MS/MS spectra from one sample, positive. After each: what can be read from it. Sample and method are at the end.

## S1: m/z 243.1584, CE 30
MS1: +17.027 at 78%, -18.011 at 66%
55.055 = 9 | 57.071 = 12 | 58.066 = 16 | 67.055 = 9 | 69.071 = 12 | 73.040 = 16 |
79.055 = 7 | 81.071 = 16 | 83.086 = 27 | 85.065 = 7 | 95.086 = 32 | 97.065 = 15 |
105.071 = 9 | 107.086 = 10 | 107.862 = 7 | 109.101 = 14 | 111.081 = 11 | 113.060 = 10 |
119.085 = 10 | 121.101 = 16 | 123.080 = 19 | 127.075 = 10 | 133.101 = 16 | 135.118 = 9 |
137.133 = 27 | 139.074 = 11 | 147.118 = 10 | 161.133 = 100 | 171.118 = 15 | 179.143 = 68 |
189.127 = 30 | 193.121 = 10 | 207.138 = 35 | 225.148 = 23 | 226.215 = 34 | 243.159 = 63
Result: Composition C13H23O4+; not identified further. RT 12.1 min.
Peak assignments: 243.159 C13H23O4+ (precursor); 207.138 C13H19O2+; 179.143 C12H19O+; 171.118 C13H15+; 161.133 C12H17+; 147.118 C11H15+; 137.133 C10H17+; 135.118 C10H15+; 133.101 C10H13+; 123.080 C8H11O+; 121.101 C9H13+; 119.085 C9H11+; 113.060 C6H9O2+; 111.081 C7H11O+; 109.101 C8H13+; 107.086 C8H11+; 105.071 C8H9+; 97.065 C6H9O+; 95.086 C7H11+; 85.065 C5H9O+; 83.086 C6H11+; 81.071 C6H9+; 79.055 C6H7+; 69.071 C5H9+; 67.055 C5H7+; 57.071 C4H9+; 55.055 C4H7+

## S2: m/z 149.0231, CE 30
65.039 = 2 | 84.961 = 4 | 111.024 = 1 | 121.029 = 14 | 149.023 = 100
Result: Composition C8H5O3+; not identified further. RT 12.2 min.
Peak assignments: 149.023 C8H5O3+ (precursor); 121.029 C7H5O2+; 65.039 C5H5+

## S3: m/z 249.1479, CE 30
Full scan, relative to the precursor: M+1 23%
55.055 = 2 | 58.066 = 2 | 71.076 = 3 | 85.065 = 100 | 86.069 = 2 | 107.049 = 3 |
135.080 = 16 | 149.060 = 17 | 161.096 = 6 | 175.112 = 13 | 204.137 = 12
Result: Composition C15H21O3+; not identified further. RT 12.4 min.
Peak assignments: 175.112 C12H15O+; 161.096 C11H13O+; 149.060 C9H9O2+; 135.080 C9H11O+; 85.065 C5H9O+
Possible structures for C15H20O3 [M+H]+ (probability): 1-(4-ethoxyphenyl)-2-(1-methoxycyclobutyl)ethanone, CCOc1ccc(C(=O)CC2(OC)CCC2)cc1 0.08; 1-(4-ethoxyphenyl)-2-(oxan-2-yl)ethanone, CCOc1ccc(C(=O)CC2CCCCO2)cc1 0.05; other 0.87

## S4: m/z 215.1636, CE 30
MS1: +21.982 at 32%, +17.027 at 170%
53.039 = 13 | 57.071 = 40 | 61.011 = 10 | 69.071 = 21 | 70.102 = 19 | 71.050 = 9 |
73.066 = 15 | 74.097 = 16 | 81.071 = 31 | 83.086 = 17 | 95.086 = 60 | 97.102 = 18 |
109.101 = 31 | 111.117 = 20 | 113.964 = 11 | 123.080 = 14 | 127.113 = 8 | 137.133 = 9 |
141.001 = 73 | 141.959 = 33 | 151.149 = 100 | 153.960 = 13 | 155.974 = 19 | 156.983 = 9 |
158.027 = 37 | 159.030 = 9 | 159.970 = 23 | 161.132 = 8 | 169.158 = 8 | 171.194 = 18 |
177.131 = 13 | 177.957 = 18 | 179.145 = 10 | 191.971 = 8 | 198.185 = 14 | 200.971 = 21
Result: Ion C12H23O3+, likely [M+H]+ of C12H22O3; structure open. RT 12.4 min.
Peak assignments: 151.149 C11H19+; 137.133 C10H17+; 127.113 C8H15O+; 111.117 C8H15+; 109.101 C8H13+; 97.102 C7H13+; 95.086 C7H11+; 83.086 C6H11+; 81.071 C6H9+; 73.066 C4H9O+; 71.050 C4H7O+; 69.071 C5H9+; 57.071 C4H9+; 53.039 C4H5+

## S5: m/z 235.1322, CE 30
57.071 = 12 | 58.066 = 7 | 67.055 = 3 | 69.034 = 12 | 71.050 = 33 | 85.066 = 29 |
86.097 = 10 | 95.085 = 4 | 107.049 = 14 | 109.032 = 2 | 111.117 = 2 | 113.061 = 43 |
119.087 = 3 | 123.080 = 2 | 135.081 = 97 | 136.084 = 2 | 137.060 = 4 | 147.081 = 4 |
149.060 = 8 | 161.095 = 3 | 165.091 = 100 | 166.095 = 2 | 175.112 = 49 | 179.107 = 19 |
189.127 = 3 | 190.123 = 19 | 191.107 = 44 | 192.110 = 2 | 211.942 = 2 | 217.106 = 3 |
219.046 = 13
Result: Level 4: C14H19O3+. RT 12.4 min.
Peak assignments: 191.107 C12H15O2+; 179.107 C11H15O2+; 175.112 C12H15O+; 165.091 C10H13O2+; 149.060 C9H9O2+; 147.081 C10H11O+; 135.081 C9H11O+; 113.061 C6H9O2+; 107.049 C7H7O+; 85.066 C5H9O+; 71.050 C4H7O+; 69.034 C4H5O+; 57.071 C4H9+

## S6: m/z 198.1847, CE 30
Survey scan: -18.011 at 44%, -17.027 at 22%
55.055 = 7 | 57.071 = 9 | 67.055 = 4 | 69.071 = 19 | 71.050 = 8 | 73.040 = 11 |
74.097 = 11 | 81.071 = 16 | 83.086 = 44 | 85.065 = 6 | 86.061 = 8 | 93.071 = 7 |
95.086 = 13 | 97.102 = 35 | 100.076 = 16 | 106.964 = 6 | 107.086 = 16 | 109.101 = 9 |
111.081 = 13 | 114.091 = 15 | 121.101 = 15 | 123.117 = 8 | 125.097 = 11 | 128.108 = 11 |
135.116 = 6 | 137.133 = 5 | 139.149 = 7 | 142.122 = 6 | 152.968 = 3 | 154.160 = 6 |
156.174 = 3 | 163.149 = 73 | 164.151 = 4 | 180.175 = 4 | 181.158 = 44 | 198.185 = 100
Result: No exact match. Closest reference: 12-Hydroxy lauric acid, O=C(O)CCCCCCCCCCCO ([M+H-H2O]+ 199.1693), shifted by -0.9840 (+HN -O). That gives C12H24NO+. Reads as O replaced by NH (such as acid to amide). The formula is firmer than the structure. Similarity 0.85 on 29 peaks. RT 12.8 min.
Peak assignments: 198.185 C12H24NO+ (precursor); 181.158 C12H21O+; 180.175 C12H22N+; 163.149 C12H19+; 142.122 C8H16NO+; 139.149 C10H19+; 137.133 C10H17+; 128.108 C7H14NO+; 125.097 C8H13O+; 123.117 C9H15+; 121.101 C9H13+; 114.091 C6H12NO+; 111.081 C7H11O+; 109.101 C8H13+; 107.086 C8H11+; 100.076 C5H10NO+; 97.102 C7H13+; 95.086 C7H11+; 93.071 C7H9+; 85.065 C5H9O+; 83.086 C6H11+; 81.071 C6H9+; 71.050 C4H7O+; 69.071 C5H9+; 67.055 C5H7+; 57.071 C4H9+; 55.055 C4H7+

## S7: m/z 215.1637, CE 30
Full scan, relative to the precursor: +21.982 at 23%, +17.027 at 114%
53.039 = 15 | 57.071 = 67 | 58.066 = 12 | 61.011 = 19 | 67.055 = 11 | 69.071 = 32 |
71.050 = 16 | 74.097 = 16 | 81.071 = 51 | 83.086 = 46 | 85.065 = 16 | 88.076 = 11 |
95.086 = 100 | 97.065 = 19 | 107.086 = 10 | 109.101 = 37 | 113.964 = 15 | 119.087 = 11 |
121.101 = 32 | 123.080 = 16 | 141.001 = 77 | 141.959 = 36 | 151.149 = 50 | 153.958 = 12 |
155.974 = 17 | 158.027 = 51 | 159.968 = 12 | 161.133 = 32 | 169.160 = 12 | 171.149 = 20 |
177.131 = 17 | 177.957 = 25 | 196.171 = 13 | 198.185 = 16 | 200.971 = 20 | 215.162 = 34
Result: Ion C12H23O3+, likely [M+H]+ of C12H22O3; structure open. RT 12.9 min.
Peak assignments: 215.162 C12H23O3+ (precursor); 169.160 C11H21O+; 161.133 C12H17+; 151.149 C11H19+; 121.101 C9H13+; 119.087 C9H11+; 109.101 C8H13+; 107.086 C8H11+; 97.065 C6H9O+; 95.086 C7H11+; 85.065 C5H9O+; 83.086 C6H11+; 81.071 C6H9+; 71.050 C4H7O+; 69.071 C5H9+; 67.055 C5H7+; 57.071 C4H9+; 53.039 C4H5+

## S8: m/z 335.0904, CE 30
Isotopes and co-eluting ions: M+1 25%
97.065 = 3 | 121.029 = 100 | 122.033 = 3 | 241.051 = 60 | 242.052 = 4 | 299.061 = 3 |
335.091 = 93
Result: Best ion formula, uncertain: C20H15O5+. RT 13.2 min.
Peak assignments: 335.091 C20H15O5+ (precursor); 241.051 C14H9O4+; 121.029 C7H5O2+

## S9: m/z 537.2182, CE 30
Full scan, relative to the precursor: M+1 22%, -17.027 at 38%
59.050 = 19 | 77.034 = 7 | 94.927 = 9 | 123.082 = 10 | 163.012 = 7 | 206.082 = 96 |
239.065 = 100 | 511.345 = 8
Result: No confident match or formula. RT 13.9 min.

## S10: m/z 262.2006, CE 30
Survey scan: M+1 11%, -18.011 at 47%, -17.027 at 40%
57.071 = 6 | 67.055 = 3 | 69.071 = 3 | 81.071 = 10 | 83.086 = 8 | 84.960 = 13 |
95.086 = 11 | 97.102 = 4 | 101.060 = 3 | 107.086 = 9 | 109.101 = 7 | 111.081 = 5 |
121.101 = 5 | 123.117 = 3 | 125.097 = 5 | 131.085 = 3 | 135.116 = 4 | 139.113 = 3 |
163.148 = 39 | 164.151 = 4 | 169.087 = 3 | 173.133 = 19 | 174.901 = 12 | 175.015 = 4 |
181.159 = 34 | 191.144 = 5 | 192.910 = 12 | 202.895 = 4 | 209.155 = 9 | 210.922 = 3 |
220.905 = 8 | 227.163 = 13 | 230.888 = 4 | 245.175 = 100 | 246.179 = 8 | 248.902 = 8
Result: Composition C13H28NO4+; not identified further. RT 14.1 min.
Peak assignments: 245.175 C13H25O4+; 209.155 C13H21O2+; 191.144 C13H19O+; 181.159 C12H21O+; 173.133 C13H17+; 163.148 C12H19+; 125.097 C8H13O+; 121.101 C9H13+; 111.081 C7H11O+; 109.101 C8H13+; 107.086 C8H11+; 95.086 C7H11+; 83.086 C6H11+; 81.071 C6H9+; 57.071 C4H9+

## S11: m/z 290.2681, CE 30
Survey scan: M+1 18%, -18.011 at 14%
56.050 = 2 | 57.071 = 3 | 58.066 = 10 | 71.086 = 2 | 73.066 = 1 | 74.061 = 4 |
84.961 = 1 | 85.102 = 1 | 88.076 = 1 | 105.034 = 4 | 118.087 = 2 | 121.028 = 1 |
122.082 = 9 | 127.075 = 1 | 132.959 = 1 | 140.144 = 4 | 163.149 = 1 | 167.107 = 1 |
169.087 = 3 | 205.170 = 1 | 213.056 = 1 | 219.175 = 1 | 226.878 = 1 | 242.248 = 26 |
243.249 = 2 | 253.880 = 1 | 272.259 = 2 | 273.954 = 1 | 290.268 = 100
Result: Composition C16H36NO3+; not identified further. Class: Organonitrogen compounds. RT 14.1 min.
Peak assignments: 290.268 C16H36NO3+ (precursor); 272.259 C16H34NO2+; 242.248 C15H32NO+; 140.144 C9H18N+; 122.082 C4H12NO3+; 118.087 C5H12NO2+; 85.102 C6H13+; 74.061 C3H8NO+; 71.086 C5H11+; 58.066 C3H8N+; 57.071 C4H9+; 56.050 C3H6N+

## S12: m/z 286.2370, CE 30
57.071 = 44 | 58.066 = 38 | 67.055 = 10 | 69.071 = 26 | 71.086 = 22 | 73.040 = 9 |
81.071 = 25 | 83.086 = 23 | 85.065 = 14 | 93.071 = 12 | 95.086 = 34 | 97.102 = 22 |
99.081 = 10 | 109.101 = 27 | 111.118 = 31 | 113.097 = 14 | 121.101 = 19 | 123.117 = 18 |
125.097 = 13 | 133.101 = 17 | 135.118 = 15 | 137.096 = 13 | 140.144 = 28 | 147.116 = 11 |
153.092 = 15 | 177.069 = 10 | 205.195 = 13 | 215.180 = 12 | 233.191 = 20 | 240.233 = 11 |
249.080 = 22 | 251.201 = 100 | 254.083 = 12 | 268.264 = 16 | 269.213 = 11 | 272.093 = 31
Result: Composition C16H32NO3+; not identified further. RT 14.6 min.
Peak assignments: 269.213 C16H29O3+; 251.201 C16H27O2+; 240.233 C15H30NO+; 233.191 C16H25O+; 215.180 C16H23+; 205.195 C15H25+; 153.092 C9H13O2+; 137.096 C9H13O+; 135.118 C10H15+; 133.101 C10H13+; 125.097 C8H13O+; 123.117 C9H15+; 121.101 C9H13+; 113.097 C7H13O+; 111.118 C8H15+; 109.101 C8H13+; 99.081 C6H11O+; 97.102 C7H13+; 95.086 C7H11+; 93.071 C7H9+; 85.065 C5H9O+; 83.086 C6H11+; 81.071 C6H9+; 71.086 C5H11+; 69.071 C5H9+; 67.055 C5H7+; 57.071 C4H9+

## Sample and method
Organism: Homo sapiens
Mass spectrometer: Agilent 6545 QTOF
Strain: MDA-MB-231
Genotype: KDM2B knockdown (shKDM2B)
Material: breast cancer cells
Extract: 80% methanol
Sample: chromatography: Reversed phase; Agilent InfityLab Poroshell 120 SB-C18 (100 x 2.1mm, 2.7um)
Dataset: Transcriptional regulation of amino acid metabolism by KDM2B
